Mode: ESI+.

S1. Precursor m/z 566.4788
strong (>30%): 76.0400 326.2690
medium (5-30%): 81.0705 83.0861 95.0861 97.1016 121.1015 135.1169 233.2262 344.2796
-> Likely formula C34H63NO5 ([M+H]+, ion C34H64NO5+). Class: Carboxylic acids and derivatives. RT 736 s.
Peak assignments: m/z 76.0400 C2H6NO2+ | m/z 81.0705 C6H9+ | m/z 83.0861 C6H11+ | m/z 95.0861 C7H11+ | m/z 97.1016 C7H13+ | m/z 135.1169 C10H15+ | m/z 233.2262 C17H29+ | m/z 326.2690 C19H36NO3+ | m/z 344.2796 C19H38NO4+
Chance of each structure for C34H63NO5 [M+H]+: 19% CC(C)CCCCCCCC=CCCC(=O)OC(CCCCCCCCCCCC(C)C)CC(=O)NCC(=O)O | 6% CCCCCC=CCCCCCCCC(=O)OC(CCCCCCCC)CCCCCCCC(=O)NCC(=O)O | 75% something else

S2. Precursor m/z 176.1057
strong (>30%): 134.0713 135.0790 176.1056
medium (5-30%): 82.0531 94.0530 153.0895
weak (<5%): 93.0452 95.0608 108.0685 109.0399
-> No confident match or formula. RT 740 s.

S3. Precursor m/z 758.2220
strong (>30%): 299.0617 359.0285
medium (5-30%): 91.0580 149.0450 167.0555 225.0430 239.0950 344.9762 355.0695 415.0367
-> Unassigned. RT 743 s.

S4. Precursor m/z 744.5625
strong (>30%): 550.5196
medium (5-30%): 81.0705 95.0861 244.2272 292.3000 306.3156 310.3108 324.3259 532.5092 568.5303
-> Likely formula C41H77NO10 ([M+H]+, ion C41H78NO10+). Class: Sphingolipids. RT 744 s.
Peak assignments: m/z 81.0705 C6H9+ | m/z 95.0861 C7H11+ | m/z 244.2272 C14H30NO2+ | m/z 292.3000 C20H38N+ | m/z 306.3156 C21H40N+ | m/z 310.3108 C20H40NO+ | m/z 324.3259 C21H42NO+ | m/z 532.5092 C35H66NO2+ | m/z 550.5196 C35H68NO3+ (C6H10O7 lost) | m/z 568.5303 C35H70NO4+ (C6H8O6 lost)
Chance of each structure for C41H77NO10 [M+H]+: 50% CCCCCCCCCCCCC(O)C(=O)NC(COC1OC(C(=O)O)C(O)C(O)C1O)C(O)CCCCCCCCCC1CC1CCCCCC | 50% something else

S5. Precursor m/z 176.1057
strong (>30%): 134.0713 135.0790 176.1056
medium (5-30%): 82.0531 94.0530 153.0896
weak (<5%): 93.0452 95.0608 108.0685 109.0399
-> No confident match or formula. RT 746 s.

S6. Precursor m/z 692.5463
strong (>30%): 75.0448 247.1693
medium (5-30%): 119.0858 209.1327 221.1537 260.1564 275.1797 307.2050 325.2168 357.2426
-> Unknown. RT 748 s.

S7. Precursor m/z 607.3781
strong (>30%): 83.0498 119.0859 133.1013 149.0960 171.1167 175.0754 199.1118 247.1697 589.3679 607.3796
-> Level 4: C41H50O4 | [M+H]+. RT 752 s.
Peak assignments: m/z 83.0498 C5H7O+ | m/z 119.0859 C9H11+ | m/z 171.1167 C13H15+ | m/z 175.0754 C11H11O2+ | m/z 199.1118 C14H15O+ | m/z 247.1697 C16H23O2+ | m/z 589.3679 C41H49O3+ (H2O lost) | m/z 607.3796 precursor

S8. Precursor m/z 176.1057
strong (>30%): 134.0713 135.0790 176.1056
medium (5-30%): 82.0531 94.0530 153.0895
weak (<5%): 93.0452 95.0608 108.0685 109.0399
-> Unassigned. RT 752 s.

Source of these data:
Species named by the depositors: Bacillariophyta
Acquired on: Q Exactive
Preparation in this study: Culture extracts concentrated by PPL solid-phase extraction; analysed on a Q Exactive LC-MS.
Sample: extract: PPL solid-phase extraction
Title: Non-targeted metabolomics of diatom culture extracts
